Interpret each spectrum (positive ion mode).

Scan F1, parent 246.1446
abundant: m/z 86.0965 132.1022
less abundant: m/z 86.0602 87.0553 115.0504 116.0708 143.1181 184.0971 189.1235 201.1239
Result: Likely formula C10H19N3O4 ([M+H]+, ion C10H20N3O4+). Likely class: Carboxylic acids and derivatives. (p = 0.96). Retention 43 s.
Possible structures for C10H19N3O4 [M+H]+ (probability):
  Gly-Gly-Ile, CCC(C)C(NC(=O)CNC(=O)CN)C(=O)O 11%
  Gly-Gly-Leu, CC(C)CC(NC(=O)CNC(=O)CN)C(=O)O 7%
  not listed 82%
Peaks:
  86.0602: C4H8NO+
  86.0965: C5H12N+
  87.0553: C3H7N2O+
  115.0504: C4H7N2O2+
  116.0708: C5H10NO2+
  132.1022: C6H14NO2+
  143.1181: C7H15N2O+
  184.0971: C9H14NO3+ (CH6N2O lost)
  189.1235: C8H17N2O3+ (C2H3NO lost)
  201.1239: C9H17N2O3+ (CH3NO lost)

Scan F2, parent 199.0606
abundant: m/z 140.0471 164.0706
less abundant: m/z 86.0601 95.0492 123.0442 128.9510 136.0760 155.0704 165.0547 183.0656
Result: Likely formula C9H10O5 ([M+H]+, ion C9H11O5+). Likely class: Benzene and substituted derivatives. (p = 0.98). Retention 55 s.
Possible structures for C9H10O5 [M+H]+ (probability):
  Syringic acid, COc1cc(C(=O)O)cc(OC)c1O 15%
  3-Hydroxy-4,5-dimethoxybenzoic acid, COc1cc(C(=O)O)cc(O)c1OC 10%
  not listed 75%
Peaks:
  95.0492: C6H7O+
  123.0442: C7H7O2+ (C2H4O3 lost)
  140.0471: C7H8O3+•
  155.0704: C8H11O3+ (CO2 lost)

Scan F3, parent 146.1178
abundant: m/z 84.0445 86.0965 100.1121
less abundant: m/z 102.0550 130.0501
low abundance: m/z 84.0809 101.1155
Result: Composition C7H16NO2+; not identified further. Likely class: Carboxylic acids and derivatives. (p = 1.00). Retention 45 s.
Peaks:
  84.0445: C4H6NO+ (C3H10O lost)
  84.0809: C5H10N+ (C2H6O2 lost)
  86.0965: C5H12N+ (C2H4O2 lost)
  100.1121: C6H14N+ (CH2O2 lost)
  102.0550: C4H8NO2+ (C3H8 lost)

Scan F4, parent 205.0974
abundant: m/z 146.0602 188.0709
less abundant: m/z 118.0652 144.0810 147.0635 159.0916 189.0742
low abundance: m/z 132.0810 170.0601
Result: [M+H]+ of Tryptophan (C11H12N2O2); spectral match. NC(Cc1c[nH]c2ccccc12)C(=O)O The spectrum does not separate it from O=C(O)CNCc1c[nH]c2ccccc12. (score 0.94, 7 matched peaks). Retention 59 s.
Peaks:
  118.0652: C8H8N+ (C3H5NO2 lost)
  132.0810: C9H10N+ (C2H3NO2 lost)
  144.0810: C10H10N+ (CH3NO2 lost)
  146.0602: C9H8NO+ (C2H5NO lost)
  159.0916: C10H11N2+ (CH2O2 lost)
  170.0601: C11H8NO+ (H2O + NH3 lost)
  188.0709: C11H10NO2+ (NH3 lost)

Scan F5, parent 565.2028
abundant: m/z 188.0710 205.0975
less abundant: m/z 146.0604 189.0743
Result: Not annotated. Retention 62 s.

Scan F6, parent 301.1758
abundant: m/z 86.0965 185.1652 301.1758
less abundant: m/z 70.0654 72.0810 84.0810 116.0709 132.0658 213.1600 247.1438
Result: Composition C14H25N2O5+; not identified further. (p = 0.98). Retention 43 s.
Peaks:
  70.0654: C4H8N+
  72.0810: C4H10N+
  84.0810: C5H10N+
  86.0965: C5H12N+
  116.0709: C5H10NO2+
  132.0658: C5H10NO3+
  185.1652: C10H21N2O+
  213.1600: C11H21N2O2+ (C3H4O3 lost)
  247.1438: C14H19N2O2+ (3 H2O lost)
  301.1758: C14H25N2O5+ (precursor)

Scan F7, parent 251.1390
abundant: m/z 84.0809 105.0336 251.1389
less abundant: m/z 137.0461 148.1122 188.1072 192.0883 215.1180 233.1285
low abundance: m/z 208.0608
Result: Likely formula C13H18N2O3 ([M+H]+, ion C13H19N2O3+). (p = 0.90). Retention 47 s.
Possible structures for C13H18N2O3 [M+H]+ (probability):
  6-amino-2-benzamidohexanoic acid, NCCCCC(NC(=O)c1ccccc1)C(=O)O 41%
  2-amino-6-(phenylformamido)hexanoic acid, NC(CCCCNC(=O)c1ccccc1)C(=O)O 4%
  not listed 55%
Peaks:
  84.0809: C5H10N+
  105.0336: C7H5O+
  148.1122: C10H14N+
  188.1072: C12H14NO+ (CH5NO2 lost)
  215.1180: C13H15N2O+ (2 H2O lost)
  233.1285: C13H17N2O2+ (H2O lost)
  251.1389: C13H19N2O3+ (precursor)

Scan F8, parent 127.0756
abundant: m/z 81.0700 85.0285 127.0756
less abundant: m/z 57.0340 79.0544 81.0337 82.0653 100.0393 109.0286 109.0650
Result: Composition C7H11O2+; not identified further. (p = 1.00). Retention 38 s.
Peaks:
  57.0340: C3H5O+ (C4H6O lost)
  79.0544: C6H7+ (CH4O2 lost)
  81.0337: C5H5O+ (C2H6O lost)
  81.0700: C6H9+ (CH2O2 lost)
  85.0285: C4H5O2+ (C3H6 lost)
  109.0650: C7H9O+ (H2O lost)
  127.0756: C7H11O2+ (precursor)

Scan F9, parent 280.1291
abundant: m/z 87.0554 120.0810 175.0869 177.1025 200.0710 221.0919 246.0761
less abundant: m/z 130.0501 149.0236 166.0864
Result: Formula C13H17N3O4, ion [M+H]+. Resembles asparaginyl-phenylalanine (NC(=O)CC(N)C(=O)NC(Cc1ccccc1)C(=O)O) but not peak for peak; possibly an isomer. Belongs to Organic acids and derivatives / Carboxylic acids and derivatives. Retention 53 s.
Peaks:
  87.0554: C3H7N2O+
  120.0810: C8H10N+
  149.0236: C8H5O3+
  166.0864: C9H12NO2+
  175.0869: C10H11N2O+
  177.1025: C10H13N2O+
  200.0710: C12H10NO2+ (CH8N2O2 lost)
  221.0919: C11H13N2O3+ (C2H5NO lost)

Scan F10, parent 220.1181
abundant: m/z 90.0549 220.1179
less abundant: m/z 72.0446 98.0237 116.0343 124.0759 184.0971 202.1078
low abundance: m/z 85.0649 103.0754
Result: Level 2: pantothenic acid | C9H17NO5 | [M+H]+ | CC(C)(CO)C(O)C(=O)NCCC(=O)O No standard was run, so an isomer is possible. Retention 34 s.
Peaks:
  72.0446: C3H6NO+
  85.0649: C5H9O+
  90.0549: C3H8NO2+
  98.0237: C4H4NO2+
  103.0754: C5H11O2+ (piece *C(O)C(C)(C)CO)
  116.0343: C4H6NO3+ (piece *C(=O)NCCC(=O)O)
  124.0759: C7H10NO+ (C2H8O4 lost)
  184.0971: C9H14NO3+ (2 H2O lost)
  202.1078: C9H16NO4+ (H2O lost)
  220.1179: C9H18NO5+ (precursor)

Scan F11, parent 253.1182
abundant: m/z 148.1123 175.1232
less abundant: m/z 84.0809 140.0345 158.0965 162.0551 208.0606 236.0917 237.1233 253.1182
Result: Best ion formula, uncertain: C12H17N2O4+. (p = 0.81). Retention 45 s.
Peaks:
  84.0809: C5H10N+
  140.0345: C6H6NO3+
  148.1123: C10H14N+
  158.0965: C11H12N+ (CH5NO4 lost)
  162.0551: C9H8NO2+ (C3H9NO2 lost)
  175.1232: C11H15N2+ (CH2O4 lost)
  208.0606: C10H10NO4+ (C2H7N lost)
  236.0917: C12H14NO4+ (NH3 lost)
  253.1182: C12H17N2O4+ (precursor)

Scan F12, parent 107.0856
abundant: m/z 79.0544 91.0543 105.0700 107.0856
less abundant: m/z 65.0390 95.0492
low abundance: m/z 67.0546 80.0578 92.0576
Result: Composition C8H11+; not identified further. (p = 1.00). Retention 56 s.
Peaks:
  65.0390: C5H5+ (C3H6 lost)
  67.0546: C5H7+ (C3H4 lost)
  79.0544: C6H7+ (C2H4 lost)
  91.0543: C7H7+ (CH4 lost)
  107.0856: C8H11+ (precursor)

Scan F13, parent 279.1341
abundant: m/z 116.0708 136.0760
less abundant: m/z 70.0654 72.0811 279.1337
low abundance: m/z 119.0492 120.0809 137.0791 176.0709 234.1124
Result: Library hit: tyrosyl-proline; C14H18N2O4; [M+H]+; NC(Cc1ccc(O)cc1)C(=O)N1CCCC1C(=O)O. Retention 40 s.
Peaks:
  70.0654: C4H8N+ pyrrolinium (proline/pyrrolidine immonium)
  72.0811: C4H10N+
  116.0708: C5H10NO2+ (piece *N1CCCC1C(=O)O)
  119.0492: C8H7O+
  120.0809: C8H10N+ phenylalanine immonium
  136.0760: C8H10NO+ tyrosine immonium
  234.1124: C13H16NO3+ (CH3NO lost)
  279.1337: C14H19N2O4+ (precursor)

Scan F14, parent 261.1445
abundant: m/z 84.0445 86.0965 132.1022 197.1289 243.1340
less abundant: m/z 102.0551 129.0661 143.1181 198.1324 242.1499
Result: Likely formula C11H20N2O5 ([M+H]+, ion C11H21N2O5+). (p = 0.96). Retention 36 s.
Possible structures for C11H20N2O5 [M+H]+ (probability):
  glutamylisoleucine, CCC(C)C(NC(=O)C(N)CCC(=O)O)C(=O)O 43%
  Glu-Leu, CC(C)CC(NC(=O)C(N)CCC(=O)O)C(=O)O 3%
  gamma-Glu-Ile, CCC(C)C(NC(=O)CCC(N)C(=O)O)C(=O)O 3%
  not listed 51%
Peaks:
  84.0445: C4H6NO+
  86.0965: C5H12N+
  102.0551: C4H8NO2+
  129.0661: C5H9N2O2+
  132.1022: C6H14NO2+
  143.1181: C7H15N2O+
  197.1289: C10H17N2O2+ (CH2O2 + H2O lost)
  243.1340: C11H19N2O4+ (H2O lost)

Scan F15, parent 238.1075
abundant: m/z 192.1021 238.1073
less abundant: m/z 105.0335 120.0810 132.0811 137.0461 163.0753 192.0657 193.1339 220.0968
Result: Likely formula C12H15NO4 ([M+H]+, ion C12H16NO4+). (p = 0.97). Retention 42 s.
Possible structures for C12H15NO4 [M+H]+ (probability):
  CC1OC(=O)Cn2c(C=O)ccc2C(O)C1C 7%
  N-lactoyl-phenylalanine, CC(O)C(=O)NC(Cc1ccccc1)C(=O)O 4%
  not listed 89%
Peaks:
  105.0335: C7H5O+
  120.0810: C8H10N+
  132.0811: C9H10N+
  163.0753: C10H11O2+ (C2H5NO2 lost)
  192.0657: C10H10NO3+ (C2H6O lost)
  192.1021: C11H14NO2+ (CH2O2 lost)
  220.0968: C12H14NO3+ (H2O lost)
  238.1073: C12H16NO4+ (precursor)

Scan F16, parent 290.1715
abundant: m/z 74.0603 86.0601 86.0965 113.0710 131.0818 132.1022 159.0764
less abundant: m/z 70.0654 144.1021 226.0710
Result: Likely formula C12H23N3O5 ([M+H]+, ion C12H24N3O5+). Likely class: Carboxylic acids and derivatives. (p = 0.94). Retention 44 s.
Possible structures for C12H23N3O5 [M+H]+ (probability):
  Gly-Thr-Leu, CC(C)CC(NC(=O)C(NC(=O)CN)C(C)O)C(=O)O 14%
  Gly-Thr-Ile, CCC(C)C(NC(=O)C(NC(=O)CN)C(C)O)C(=O)O 3%
  not listed 83%
Peaks:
  70.0654: C4H8N+
  74.0603: C3H8NO+
  86.0601: C4H8NO+
  86.0965: C5H12N+
  113.0710: C5H9N2O+
  131.0818: C5H11N2O2+
  132.1022: C6H14NO2+
  144.1021: C7H14NO2+
  159.0764: C6H11N2O3+

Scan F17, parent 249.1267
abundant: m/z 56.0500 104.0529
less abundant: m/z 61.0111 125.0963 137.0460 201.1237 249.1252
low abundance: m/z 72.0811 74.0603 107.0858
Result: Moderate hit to met-val, O=C(O)C(NC(=O)C(N)CCSC)C(C)C; C10H20N2O3S as [M+H]+. The formula is firmer than the structure. Compound class: Carboxylic acids and derivatives. Retention 39 s.
Peaks:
  56.0500: C3H6N+
  61.0111: C2H5S+
  72.0811: C4H10N+
  74.0603: C3H8NO+
  104.0529: C4H10NS+
  201.1237: C9H17N2O3+ (CH4S lost)
  249.1252: C10H21N2O3S+ (precursor)

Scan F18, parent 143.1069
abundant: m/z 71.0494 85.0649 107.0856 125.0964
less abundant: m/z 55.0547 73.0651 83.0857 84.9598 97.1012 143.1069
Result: Likely formula C8H14O2 ([M+H]+, ion C8H15O2+). (p = 0.89). Retention 63 s.
Peaks:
  55.0547: C4H7+ (C4H8O2 lost)
  71.0494: C4H7O+ (C4H8O lost)
  73.0651: C4H9O+ (C4H6O lost)
  83.0857: C6H11+ (C2H4O2 lost)
  85.0649: C5H9O+ (C3H6O lost)
  97.1012: C7H13+ (CH2O2 lost)
  107.0856: C8H11+ (2 H2O lost)
  125.0964: C8H13O+ (H2O lost)
  143.1069: C8H15O2+ (precursor)

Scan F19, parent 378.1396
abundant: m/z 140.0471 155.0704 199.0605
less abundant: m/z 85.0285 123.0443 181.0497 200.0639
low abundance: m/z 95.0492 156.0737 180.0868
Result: [M+NH4]+ of C15H20O10: Glucosyringic acid, COc1cc(C(=O)O)cc(OC)c1OC1OC(CO)C(O)C(O)C1O, or an isomer much like it. (p = 0.94). Retention 57 s.
Possible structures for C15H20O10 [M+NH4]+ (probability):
  Glucosyringic acid, COc1cc(C(=O)O)cc(OC)c1OC1OC(CO)C(O)C(O)C1O 40%
  Benzoic acid + 1O, 2MeO, O-Hex, COc1cc(C(=O)OC2OC(CO)C(O)C(O)C2O)cc(OC)c1O 12%
  not listed 48%
Peaks:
  85.0285: C4H5O2+
  95.0492: C6H7O+
  123.0443: C7H7O2+
  140.0471: C7H8O3+•
  155.0704: C8H11O3+
  180.0868: C6H14NO5+
  181.0497: C9H9O4+
  199.0605: C9H11O5+

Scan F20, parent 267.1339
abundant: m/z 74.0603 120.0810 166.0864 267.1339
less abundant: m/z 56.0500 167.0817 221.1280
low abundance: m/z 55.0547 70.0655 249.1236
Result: [M+H]+ of C13H18N2O4. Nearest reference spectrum H-Thr-Phe-OH, C(N)(C(=O)NC(Cc1ccccc1)C(=O)O)C(C)O; the fit is partial, so an isomer is as likely. Compound class: Carboxylic acids and derivatives. Retention 60 s.
Peaks:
  56.0500: C3H6N+
  70.0655: C4H8N+
  74.0603: C3H8NO+
  120.0810: C8H10N+
  166.0864: C9H12NO2+
  221.1280: C12H17N2O2+ (CH2O2 lost)
  249.1236: C13H17N2O3+ (H2O lost)
  267.1339: C13H19N2O4+ (precursor)

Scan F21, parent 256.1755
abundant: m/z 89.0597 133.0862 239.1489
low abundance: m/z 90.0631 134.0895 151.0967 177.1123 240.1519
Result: C10H22O6, seen as [M+NH4]+; assigned to pentaethylene glycol, OCCOCCOCCOCCOCCO. Likely class: Organooxygen compounds. (p = 0.91). Retention 58 s.
Possible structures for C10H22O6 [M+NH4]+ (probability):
  pentaethylene glycol, OCCOCCOCCOCCOCCO 91%
  not listed 9%
Peaks:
  89.0597: C4H9O2+ (piece *CCOCCO)
  133.0862: C6H13O3+ (piece *CCOCCOCCO)
  151.0967: C6H15O4+ (piece *OCCOCCOCCO)
  177.1123: C8H17O4+ (piece *CCOCCOCCOCCO)
  239.1489: C10H23O6+ (NH3 lost)

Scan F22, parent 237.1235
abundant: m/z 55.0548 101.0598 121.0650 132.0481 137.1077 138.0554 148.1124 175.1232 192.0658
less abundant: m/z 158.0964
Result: Composition C12H17N2O3+; not identified further. (p = 0.93). Retention 48 s.
Peaks:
  55.0548: C4H7+
  101.0598: C5H9O2+
  121.0650: C8H9O+
  137.1077: C8H13N2+
  138.0554: C7H8NO2+ (C5H9NO lost)
  148.1124: C10H14N+ (C2H3NO3 lost)
  158.0964: C11H12N+ (CH5NO3 lost)
  175.1232: C11H15N2+ (CH2O3 lost)
  192.0658: C10H10NO3+ (C2H7N lost)

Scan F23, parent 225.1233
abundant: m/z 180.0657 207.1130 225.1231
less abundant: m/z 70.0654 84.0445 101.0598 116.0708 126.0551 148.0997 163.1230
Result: Composition C11H17N2O3+; not identified further. (p = 0.99). Retention 38 s.
Peaks:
  70.0654: C4H8N+
  84.0445: C4H6NO+
  101.0598: C5H9O2+
  116.0708: C5H10NO2+
  126.0551: C6H8NO2+ (C5H9NO lost)
  148.0997: C9H12N2+•
  163.1230: C10H15N2+ (CH2O3 lost)
  180.0657: C9H10NO3+ (C2H7N lost)
  207.1130: C11H15N2O2+ (H2O lost)
  225.1231: C11H17N2O3+ (precursor)

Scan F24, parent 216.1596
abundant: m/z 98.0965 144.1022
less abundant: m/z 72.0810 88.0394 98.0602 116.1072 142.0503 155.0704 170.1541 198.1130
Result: Likely formula C11H21NO3 ([M+H]+, ion C11H22NO3+). Likely class: Carboxylic acids and derivatives. (p = 0.97). Retention 56 s.
Peaks:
  72.0810: C4H10N+
  88.0394: C3H6NO2+
  98.0602: C5H8NO+
  98.0965: C6H12N+
  116.1072: C6H14NO+
  144.1022: C7H14NO2+ (C4H8O lost)
  170.1541: C10H20NO+ (CH2O2 lost)

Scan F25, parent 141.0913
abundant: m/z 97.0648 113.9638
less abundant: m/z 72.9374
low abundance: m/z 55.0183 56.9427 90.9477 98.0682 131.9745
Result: Composition C8H13O2+; not identified further. (p = 1.00). Retention 41 s.
Possible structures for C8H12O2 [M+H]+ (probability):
  ethenyl hex-2-enoate, C=COC(=O)C=CCCC 23%
  6-ethenoxyhex-1-en-3-one, C=COCCCC(=O)C=C 7%
  CCCC=CC(=O)CC=O (in silico) 5%
  5-oxooct-6-enal, CC=CC(=O)CCCC=O 4%
  ethenyl 4-methylpent-2-enoate, C=COC(=O)C=CC(C)C 4%
  not listed 57%
Peaks:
  55.0183: C3H3O+ (C5H10O lost)
  97.0648: C6H9O+ (C2H4O lost)

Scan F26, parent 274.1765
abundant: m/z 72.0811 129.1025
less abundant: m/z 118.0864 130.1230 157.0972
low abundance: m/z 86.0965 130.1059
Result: Likely formula C12H23N3O4 ([M+H]+, ion C12H24N3O4+). (p = 0.97). Retention 48 s.
Possible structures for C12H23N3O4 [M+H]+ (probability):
  Gly-Val-Val, CC(C)C(NC(=O)C(NC(=O)CN)C(C)C)C(=O)O 45%
  Val-Gly-Val, CC(C)C(N)C(=O)NCC(=O)NC(C(=O)O)C(C)C 5%
  not listed 50%
Peaks:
  72.0811: C4H10N+
  86.0965: C5H12N+
  118.0864: C5H12NO2+
  129.1025: C6H13N2O+
  130.1230: C7H16NO+
  157.0972: C7H13N2O2+

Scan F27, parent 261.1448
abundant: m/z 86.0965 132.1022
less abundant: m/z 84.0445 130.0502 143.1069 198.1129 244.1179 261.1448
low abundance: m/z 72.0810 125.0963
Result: C11H20N2O5, [M+H]+: gamma-Glutamylleucine or an isomer (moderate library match). CC(C)CC(NC(=O)CCC(N)C(=O)O)C(=O)O. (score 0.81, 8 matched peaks). Retention 59 s.
Peaks:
  84.0445: C4H6NO+
  86.0965: C5H12N+
  130.0502: C5H8NO3+
  132.1022: C6H14NO2+
  198.1129: C10H16NO3+ (CH5NO2 lost)
  244.1179: C11H18NO5+ (NH3 lost)
  261.1448: C11H21N2O5+ (precursor)

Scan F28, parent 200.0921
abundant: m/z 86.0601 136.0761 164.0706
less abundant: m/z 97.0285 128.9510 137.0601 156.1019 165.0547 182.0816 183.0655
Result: Composition C9H14NO4+; not identified further. (p = 0.98). Retention 54 s.
Peaks:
  86.0601: C4H8NO+
  97.0285: C5H5O2+
  136.0761: C8H10NO+ (CH2O2 + H2O lost)
  137.0601: C8H9O2+ (CH5NO2 lost)
  156.1019: C8H14NO2+ (CO2 lost)
  164.0706: C9H10NO2+ (2 H2O lost)
  165.0547: C9H9O3+ (H2O + NH3 lost)
  182.0816: C9H12NO3+ (H2O lost)
  183.0655: C9H11O4+ (NH3 lost)

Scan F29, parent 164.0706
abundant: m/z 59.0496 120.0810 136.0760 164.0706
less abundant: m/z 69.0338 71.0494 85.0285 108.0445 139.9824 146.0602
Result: Composition C9H10NO2+; not identified further. (p = 1.00). Retention 54 s.
Peaks:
  59.0496: C3H7O+
  69.0338: C4H5O+ (C5H5NO lost)
  71.0494: C4H7O+ (C5H3NO lost)
  85.0285: C4H5O2+ (C5H5N lost)
  108.0445: C6H6NO+ (C3H4O lost)
  120.0810: C8H10N+ (CO2 lost)
  136.0760: C8H10NO+ (CO lost)
  146.0602: C9H8NO+ (H2O lost)
  164.0706: C9H10NO2+ (precursor)

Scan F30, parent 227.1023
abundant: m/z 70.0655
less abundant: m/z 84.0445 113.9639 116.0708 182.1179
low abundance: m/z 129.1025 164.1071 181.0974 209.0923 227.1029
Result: Likely formula C10H14N2O4 ([M+H]+, ion C10H15N2O4+). Likely class: Carboxylic acids and derivatives. (p = 0.92). Retention 37 s.
Peaks:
  70.0655: C4H8N+
  84.0445: C4H6NO+
  116.0708: C5H10NO2+
  129.1025: C6H13N2O+ (C4H2O3 lost)
  181.0974: C9H13N2O2+ (CH2O2 lost)
  209.0923: C10H13N2O3+ (H2O lost)
  227.1029: C10H15N2O4+ (precursor)

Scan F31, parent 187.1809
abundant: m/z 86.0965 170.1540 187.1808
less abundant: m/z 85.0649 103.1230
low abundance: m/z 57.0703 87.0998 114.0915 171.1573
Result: Likely formula C10H22N2O ([M+H]+, ion C10H23N2O+). (p = 0.99). Retention 57 s.
Possible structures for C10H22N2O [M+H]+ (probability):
  C5:0 Cadaverine, CCCCC(=O)NCCCCCN (in silico) 6%
  N-(5-aminopentyl)-3-methylbutanamide, CC(C)CC(=O)NCCCCCN (in silico) 5%
  not listed 89%
Peaks:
  57.0703: C4H9+
  85.0649: C5H9O+
  86.0965: C5H12N+
  103.1230: C5H15N2+ (C5H8O lost)
  114.0915: C6H12NO+ (C4H11N lost)
  170.1540: C10H20NO+ (NH3 lost)
  187.1808: C10H23N2O+ (precursor)

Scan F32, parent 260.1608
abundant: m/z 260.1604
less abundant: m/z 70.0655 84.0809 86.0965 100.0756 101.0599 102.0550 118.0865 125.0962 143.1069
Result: Likely formula C11H21N3O4 ([M+H]+, ion C11H22N3O4+). (p = 0.74). Retention 53 s.
Peaks:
  70.0655: C4H8N+
  84.0809: C5H10N+
  86.0965: C5H12N+
  100.0756: C5H10NO+
  101.0599: C5H9O2+
  102.0550: C4H8NO2+
  118.0865: C5H12NO2+
  125.0962: C8H13O+
  143.1069: C8H15O2+
  260.1604: C11H22N3O4+ (precursor)

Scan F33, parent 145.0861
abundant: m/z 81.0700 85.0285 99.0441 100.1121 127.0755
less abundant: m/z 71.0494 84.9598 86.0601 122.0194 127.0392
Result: Likely formula C7H12O3 ([M+H]+, ion C7H13O3+). (p = 0.95). Retention 39 s.
Possible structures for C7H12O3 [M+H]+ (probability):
  3-(oxolan-2-yl)propanoic acid, O=C(O)CCC1CCCO1 6%
  5-(2-hydroxypropyl)oxolan-2-one, CC(O)CC1CCC(=O)O1 4%
  not listed 90%
Peaks:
  71.0494: C4H7O+ (C3H6O2 lost)
  81.0700: C6H9+ (CH2O2 + H2O lost)
  85.0285: C4H5O2+ (C3H8O lost)
  99.0441: C5H7O2+ (C2H6O lost)
  127.0755: C7H11O2+ (H2O lost)

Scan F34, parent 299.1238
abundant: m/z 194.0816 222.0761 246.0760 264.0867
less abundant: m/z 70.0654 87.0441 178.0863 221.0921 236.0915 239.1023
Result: Best ion formula, uncertain: C13H19N2O6+. (p = 0.74). Retention 54 s.
Possible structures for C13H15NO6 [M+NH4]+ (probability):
  O=C(O)CCc1cc(O)c2n(c1=O)C(C(=O)O)CCC2 16%
  not listed 84%
Peaks:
  70.0654: C4H8N+
  87.0441: C4H7O2+
  178.0863: C10H12NO2+
  194.0816: C10H12NO3+
  221.0921: C11H13N2O3+ (C2H6O3 lost)
  222.0761: C11H12NO4+ (C2H7NO2 lost)
  236.0915: C12H14NO4+ (CH5NO2 lost)
  239.1023: C11H15N2O4+ (C2H4O2 lost)
  246.0760: C13H12NO4+ (2 H2O + NH3 lost)
  264.0867: C13H14NO5+ (H2O + NH3 lost)

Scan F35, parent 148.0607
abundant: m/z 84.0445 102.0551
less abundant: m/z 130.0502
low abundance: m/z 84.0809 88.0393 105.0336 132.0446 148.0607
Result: Neutral formula C5H9NO4 ([M+H]+); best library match glutamic acid, SMILES NC(CCC(=O)O)C(=O)O. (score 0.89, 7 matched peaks). Retention 49 s.
Peaks:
  84.0445: C4H6NO+ (CH2O2 + H2O lost)
  102.0551: C4H8NO2+ (CH2O2 lost)
  130.0502: C5H8NO3+ (H2O lost)
  148.0607: C5H10NO4+ (precursor)

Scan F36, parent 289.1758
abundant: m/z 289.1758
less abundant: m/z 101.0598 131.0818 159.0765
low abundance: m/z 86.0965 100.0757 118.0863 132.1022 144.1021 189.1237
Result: Composition C13H25N2O5+; not identified further. Likely class: Carboxylic acids and derivatives. (p = 0.93). Retention 47 s.
Peaks:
  86.0965: C5H12N+
  100.0757: C5H10NO+
  101.0598: C5H9O2+
  118.0863: C5H12NO2+
  131.0818: C5H11N2O2+
  132.1022: C6H14NO2+
  144.1021: C7H14NO2+
  159.0765: C6H11N2O3+
  189.1237: C8H17N2O3+
  289.1758: C13H25N2O5+ (precursor)

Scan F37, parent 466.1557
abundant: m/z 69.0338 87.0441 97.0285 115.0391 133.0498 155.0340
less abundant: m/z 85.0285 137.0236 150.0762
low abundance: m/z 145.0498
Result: Composition C18H28NO13+; not identified further. (p = 1.00). Retention 59 s.
Peaks:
  69.0338: C4H5O+
  85.0285: C4H5O2+
  87.0441: C4H7O2+
  97.0285: C5H5O2+
  115.0391: C5H7O3+
  133.0498: C5H9O4+
  137.0236: C7H5O3+
  145.0498: C6H9O4+
  150.0762: C5H12NO4+
  155.0340: C7H7O4+

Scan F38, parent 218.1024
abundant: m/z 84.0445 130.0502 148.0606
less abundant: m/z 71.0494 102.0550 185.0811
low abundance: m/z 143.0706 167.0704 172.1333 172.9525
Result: Likely formula C9H15NO5 ([M+H]+, ion C9H16NO5+). Likely class: Carboxylic acids and derivatives. (p = 0.95). Retention 45 s.
Possible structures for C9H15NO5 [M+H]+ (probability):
  2-(butanoylamino)pentanedioic acid, CCCC(=O)NC(CCC(=O)O)C(=O)O 42%
  not listed 58%
Peaks:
  71.0494: C4H7O+
  84.0445: C4H6NO+
  102.0550: C4H8NO2+
  130.0502: C5H8NO3+ (C4H8O2 lost)
  143.0706: C7H11O3+ (C2H5NO2 lost)
  148.0606: C5H10NO4+ (C4H6O lost)

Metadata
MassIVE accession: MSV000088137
